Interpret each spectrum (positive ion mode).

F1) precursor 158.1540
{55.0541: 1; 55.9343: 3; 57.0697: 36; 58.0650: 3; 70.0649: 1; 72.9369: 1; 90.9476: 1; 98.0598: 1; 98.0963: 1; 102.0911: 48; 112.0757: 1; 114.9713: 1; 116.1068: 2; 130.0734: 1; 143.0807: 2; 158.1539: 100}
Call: C9H20NO+; most likely C9H19NO as [M+H]+. No structure assigned. (p = 0.94). Elutes at 483 s.
Peak assignments: 57.0697 C4H9+ (loss of C5H11NO) | 58.0650 C3H8N+ (loss of C6H12O) | 102.0911 C5H12NO+ (loss of C4H8) | 158.1539 precursor

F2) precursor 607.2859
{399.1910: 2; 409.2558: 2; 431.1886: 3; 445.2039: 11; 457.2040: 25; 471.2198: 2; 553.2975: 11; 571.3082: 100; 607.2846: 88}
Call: Unknown. Elutes at 485 s.

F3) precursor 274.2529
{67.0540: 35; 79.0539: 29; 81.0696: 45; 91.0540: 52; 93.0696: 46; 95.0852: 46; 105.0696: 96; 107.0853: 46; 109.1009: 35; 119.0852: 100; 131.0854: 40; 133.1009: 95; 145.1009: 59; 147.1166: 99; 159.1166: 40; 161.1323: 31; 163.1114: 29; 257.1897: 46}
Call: The ion is C19H32N+. (p = 0.97). Elutes at 486 s.
Peak assignments: 67.0540 C5H7+ | 79.0539 C6H7+ (loss of C13H25N) | 81.0696 C6H9+ (loss of C13H23N) | 91.0540 C7H7+ (loss of C12H25N) | 93.0696 C7H9+ (loss of C12H23N) | 95.0852 C7H11+ (loss of C12H21N) | 105.0696 C8H9+ (loss of C11H23N) | 107.0853 C8H11+ (loss of C11H21N) | 109.1009 C8H13+ (loss of C11H19N) | 119.0852 C9H11+ (loss of C10H21N) | 131.0854 C10H11+ (loss of C9H21N) | 133.1009 C10H13+ (loss of C9H19N) | 145.1009 C11H13+ (loss of C8H19N) | 147.1166 C11H15+ (loss of C8H17N) | 159.1166 C12H15+ (loss of C7H17N) | 161.1323 C12H17+ (loss of C7H15N)

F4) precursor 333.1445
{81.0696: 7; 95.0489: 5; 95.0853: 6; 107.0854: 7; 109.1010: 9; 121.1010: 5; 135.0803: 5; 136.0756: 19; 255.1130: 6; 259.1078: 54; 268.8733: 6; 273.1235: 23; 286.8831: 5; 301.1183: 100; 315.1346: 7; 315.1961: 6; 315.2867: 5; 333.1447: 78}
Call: C17H21N2O5+; most likely C17H20N2O5 as [M+H]+. No structure assigned. (p = 0.80). Elutes at 486 s.
Peak assignments: 81.0696 C6H9+ | 95.0489 C6H7O+ | 95.0853 C7H11+ | 107.0854 C8H11+ | 109.1010 C8H13+ | 121.1010 C9H13+ | 135.0803 C9H11O+ (loss of C8H10N2O4) | 136.0756 C8H10NO+ (loss of C9H11NO4) | 255.1130 C15H15N2O2+ (loss of C2H6O3) | 259.1078 C14H15N2O3+ (loss of C3H6O2) | 273.1235 C15H17N2O3+ (loss of C2H4O2) | 301.1183 C16H17N2O4+ (loss of CH4O) | 333.1447 precursor

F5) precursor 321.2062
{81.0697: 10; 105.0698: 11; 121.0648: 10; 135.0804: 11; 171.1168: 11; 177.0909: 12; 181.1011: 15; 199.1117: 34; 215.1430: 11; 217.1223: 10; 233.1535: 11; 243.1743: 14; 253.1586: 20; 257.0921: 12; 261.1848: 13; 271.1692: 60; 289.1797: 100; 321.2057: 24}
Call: C19H29O4+; most likely C19H28O4 as [M+H]+. No structure assigned. Likely class: Fatty Acyls. (p = 0.84). Elutes at 489 s.
Peak assignments: 81.0697 C6H9+ | 105.0698 C8H9+ | 121.0648 C8H9O+ | 135.0804 C9H11O+ (loss of C10H18O3) | 171.1168 C13H15+ (loss of C6H14O4) | 177.0909 C11H13O2+ (loss of C8H16O2) | 215.1430 C15H19O+ (loss of C4H10O3) | 217.1223 C14H17O2+ (loss of C5H12O2) | 233.1535 C15H21O2+ (loss of C4H8O2) | 243.1743 C17H23O+ (loss of C2H6O3) | 253.1586 C18H21O+ (loss of CH8O3) | 261.1848 C17H25O2+ (loss of C2H4O2) | 271.1692 C18H23O2+ (loss of CH6O2) | 289.1797 C18H25O3+ (loss of CH4O) | 321.2057 precursor

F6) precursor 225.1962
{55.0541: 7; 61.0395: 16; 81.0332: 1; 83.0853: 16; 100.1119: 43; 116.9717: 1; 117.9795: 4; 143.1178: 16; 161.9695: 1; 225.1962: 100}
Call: Dicyclohexylurea, C13H24N2O, [M+H]+, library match (level 2). SMILES O=C(NC1CCCCC1)NC1CCCCC1. (Organic acids and derivatives > Organic carbonic acids and derivatives). Elutes at 490 s.
Peak assignments: 55.0541 C4H7+ (loss of C9H18N2O) | 83.0853 C6H11+ (*C1CCCCC1) | 100.1119 C6H14N+ (*NC1CCCCC1) | 143.1178 C7H15N2O+ (*NC(=O)NC1CCCCC1) | 225.1962 precursor

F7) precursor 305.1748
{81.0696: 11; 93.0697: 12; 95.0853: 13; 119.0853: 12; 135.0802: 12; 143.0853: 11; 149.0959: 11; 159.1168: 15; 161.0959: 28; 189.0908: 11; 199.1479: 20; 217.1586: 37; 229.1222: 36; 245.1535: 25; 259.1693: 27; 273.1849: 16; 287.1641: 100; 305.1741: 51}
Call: The ion is C18H25O4+. (p = 1.00). Elutes at 495 s.
Chance of each structure for C18H24O4 [M+H]+: CC(C=CC1(O)C(C)=C(C2CC2)C(=O)CC1(C)C)=CC(=O)O: 0.07 | C=C1CCC(C2CC(=O)OC2=O)C(=O)CCC2C1CC2(C)C: 0.07 | CC1CCC2C3=C1C(=O)OC3(O)C1(C)CC(=O)CC1CC2C: 0.06 | something else: 0.80
Peak assignments: 81.0696 C6H9+ | 93.0697 C7H9+ | 95.0853 C7H11+ | 119.0853 C9H11+ (loss of C9H14O4) | 135.0802 C9H11O+ (loss of C9H14O3) | 143.0853 C11H11+ (loss of C7H14O4) | 149.0959 C10H13O+ (loss of C8H12O3) | 159.1168 C12H15+ (loss of C6H10O4) | 161.0959 C11H13O+ (loss of C7H12O3) | 189.0908 C12H13O2+ (loss of C6H12O2) | 199.1479 C15H19+ (loss of C3H6O4) | 217.1586 C15H21O+ (loss of C3H4O3) | 229.1222 C15H17O2+ (loss of C3H8O2) | 245.1535 C16H21O2+ (loss of C2H4O2) | 259.1693 C17H23O2+ (loss of CH2O2) | 287.1641 C18H23O3+ (loss of H2O) | 305.1741 precursor

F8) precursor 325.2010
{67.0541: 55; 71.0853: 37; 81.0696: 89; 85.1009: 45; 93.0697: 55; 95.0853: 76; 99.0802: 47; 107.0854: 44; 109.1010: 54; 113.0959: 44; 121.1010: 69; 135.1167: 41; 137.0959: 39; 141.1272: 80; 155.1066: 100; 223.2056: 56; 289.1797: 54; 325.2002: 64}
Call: Best ion formula, uncertain: C18H29O5+. (p = 0.78). Elutes at 497 s.
Peak assignments: 67.0541 C5H7+ | 71.0853 C5H11+ | 81.0696 C6H9+ | 85.1009 C6H13+ | 93.0697 C7H9+ | 95.0853 C7H11+ | 99.0802 C6H11O+ | 107.0854 C8H11+ | 109.1010 C8H13+ | 113.0959 C7H13O+ | 121.1010 C9H13+ | 135.1167 C10H15+ (loss of C8H14O5) | 137.0959 C9H13O+ (loss of C9H16O4) | 141.1272 C9H17O+ (loss of C9H12O4) | 155.1066 C9H15O2+ (loss of C9H14O3) | 223.2056 C15H27O+ (loss of C3H2O4) | 289.1797 C18H25O3+ (loss of 2 H2O) | 325.2002 precursor

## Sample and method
Instrument: Orbitrap Fusion Lumos
Study design: Interlaboratory comparison of LC-MS analysis of marine dissolved organic matter and algal (Synechococcus) extracts. Samples are algal extract (A), marine DOM matrix (M) and mixtures of the two at different ratios, run in replicates alongside blanks and a QC mix.
Sample metadata: material: algal extract; method: positive mode, MS2, Orbitrap Fusion Lumos
Dataset: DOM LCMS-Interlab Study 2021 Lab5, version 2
